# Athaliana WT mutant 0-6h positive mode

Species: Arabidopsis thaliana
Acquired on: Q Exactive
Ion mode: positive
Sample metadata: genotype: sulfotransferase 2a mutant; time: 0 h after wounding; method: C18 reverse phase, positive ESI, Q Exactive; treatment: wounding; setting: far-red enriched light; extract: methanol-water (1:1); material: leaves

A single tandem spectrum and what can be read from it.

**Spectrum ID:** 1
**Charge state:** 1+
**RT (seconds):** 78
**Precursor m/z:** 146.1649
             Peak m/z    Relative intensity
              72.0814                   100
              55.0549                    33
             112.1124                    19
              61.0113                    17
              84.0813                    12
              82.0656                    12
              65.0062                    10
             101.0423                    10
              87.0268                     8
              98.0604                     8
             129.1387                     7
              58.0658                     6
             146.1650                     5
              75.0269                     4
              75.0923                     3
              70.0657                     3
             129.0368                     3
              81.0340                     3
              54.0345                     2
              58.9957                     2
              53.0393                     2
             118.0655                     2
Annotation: Level 2: spermidine | C7H19N3 | [M+H]+ | NCCCCNCCCN.
Assigned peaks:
  55.0549 C4H7+ (loss of C3H13N3)
  58.0658 C3H8N+ (loss of C4H12N2)
  70.0657 C4H8N+ (loss of C3H12N2)
  72.0814 C4H10N+ from *CCCCN
  75.0923 C3H11N2+ (loss of C4H9N)
  129.1387 C7H17N2+ (loss of NH3)
  146.1650 C7H20N3+ precursor
